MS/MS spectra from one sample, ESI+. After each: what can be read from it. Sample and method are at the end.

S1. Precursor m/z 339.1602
productMz:203.0354; i:1000; id:C11H7O4+ (*Oc1c2ccoc2cc2oc(=O)ccc12)
productMz:147.0449; i:142; id:C9H7O2+
productMz:204.0371; i:109
productMz:159.0452; i:66; id:C10H7O2+
productMz:81.0711; i:44; id:C6H9+
productMz:175.0412; i:33
productMz:131.0472; i:31
Annotation: Putatively Bergamottin (C21H22O4, [M+H]+): CC(C)=CCCC(C)=CCOc1c2ccoc2cc2oc(=O)ccc12 Regioisomers cannot be ruled out by MS2. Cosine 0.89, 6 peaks. Observed at 8.2 min.

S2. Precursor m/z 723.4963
productMz:597.4902; i:1000
productMz:598.4924; i:387
productMz:599.5012; i:177
productMz:335.2524; i:116
productMz:121.1027; i:115; id:C9H13+
productMz:107.0873; i:109
productMz:337.2744; i:105; id:C21H37O3+
productMz:148.9993; i:95
productMz:595.4714; i:91
productMz:263.2386; i:89; id:C18H31O+
productMz:109.1038; i:70
productMz:183.0409; i:69
productMz:723.5002; i:59; id:C41H72O8P+ (precursor)
productMz:336.2681; i:57
productMz:155.0083; i:56
productMz:93.0700; i:54; id:C7H9+
productMz:317.2477; i:51; id:C21H33O2+
productMz:137.1325; i:50; id:C10H17+
Annotation: Likely formula C41H71O8P ([M+H]+, ion C41H72O8P+). Observed at 11.1 min.
Possible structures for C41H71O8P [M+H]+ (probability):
  CCC=CCC=CCC=CCCCCCCCC(=O)OC(COC(=O)CCCCCCCC=CCC=CCCCCC)COP(=O)(O)OCC (30%)
  other (70%)

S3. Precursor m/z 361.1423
productMz:224.0089; i:1000
productMz:225.0156; i:418; id:C11H6NaO4+
productMz:242.0196; i:101
productMz:226.0191; i:60
productMz:243.0247; i:36
Annotation: Level 2: 8-geranyloxypsoralen | C21H22O4 | [M+Na]+ | CC(C)=CCCC(C)=CCOc1c2occc2cc2ccc(=O)oc12. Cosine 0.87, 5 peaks. Observed at 7.7 min.

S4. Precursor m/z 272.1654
productMz:160.0768; i:1000; id:C10H10NO+
productMz:254.1551; i:419; id:C17H20NO+ (H2O lost)
productMz:161.0794; i:102
productMz:255.1571; i:67
productMz:178.0857; i:57
productMz:132.0821; i:41; id:C9H10N+
productMz:272.1637; i:33; id:C17H22NO2+ (precursor)
Annotation: Likely formula C17H21NO2 ([M+H]+, ion C17H22NO2+). Observed at 7.2 min.

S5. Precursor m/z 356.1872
productMz:203.0348; i:1000; id:C11H7O4+
productMz:137.1335; i:150; id:C10H17+
productMz:95.0869; i:110; id:C7H11+
productMz:204.0392; i:98
productMz:243.0662; i:82; id:C14H11O4+
productMz:81.0708; i:71; id:C6H9+
productMz:147.0449; i:67; id:C9H7O2+
productMz:185.0250; i:43
productMz:202.0258; i:37
productMz:175.0393; i:36; id:C10H7O3+
Annotation: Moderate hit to 8-geranyloxypsoralen, CC(C)=CCCC(C)=CCOc1c2occc2cc2ccc(=O)oc12; C21H22O4 as [M+NH4]+. The formula is firmer than the structure. Observed at 7.7 min.

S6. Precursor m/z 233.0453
productMz:218.0219; i:1000; id:C11H6O5+•
productMz:173.0244; i:771
productMz:162.0320; i:370; id:C9H6O3+•
productMz:233.0457; i:313; id:C12H9O5+ (precursor)
productMz:134.0372; i:297; id:C8H6O2+•
productMz:190.0265; i:170; id:C10H6O4+•
productMz:145.0299; i:112; id:C9H5O2+ (C3H4O3 lost)
productMz:219.0252; i:81
productMz:174.0283; i:75
productMz:217.0150; i:65
productMz:177.0553; i:55; id:C10H9O3+ (C2O2 lost)
productMz:163.0365; i:44
productMz:106.0423; i:42
productMz:161.0243; i:42; id:C9H5O3+ (C3H4O2 lost)
Annotation: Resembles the [M+H]+ spectrum of methoxsalen (COc1c2occc2cc2ccc(=O)oc12, m/z 217.0495); the precursor differs by +O. Ion C12H9O5+, neutral C12H8O5. The link is tentative. Observed at 7.9 min.

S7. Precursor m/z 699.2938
productMz:361.1422; i:1000; id:C21H22NaO4+
productMz:225.0166; i:354; id:C11H6NaO4+
productMz:224.0090; i:238
productMz:362.1456; i:238
productMz:379.1525; i:131
productMz:203.0347; i:89; id:C11H7O4+
productMz:204.0380; i:53
productMz:243.0267; i:51; id:C11H8NaO5+
productMz:226.0200; i:47
productMz:242.0194; i:47
productMz:380.1558; i:31
Annotation: The ion is C42H44NaO8+. Observed at 8.0 min.

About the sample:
Source given for the study: food metagenome
Mass spectrometer: maXis
Food category: food_source_plant
Material: Lime_raw
Method: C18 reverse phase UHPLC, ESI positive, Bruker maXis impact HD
Extract: ethanol-water (19:1)
Setting: solid material, frozen
Project: GFOP - Food - Beverage - Data set 1
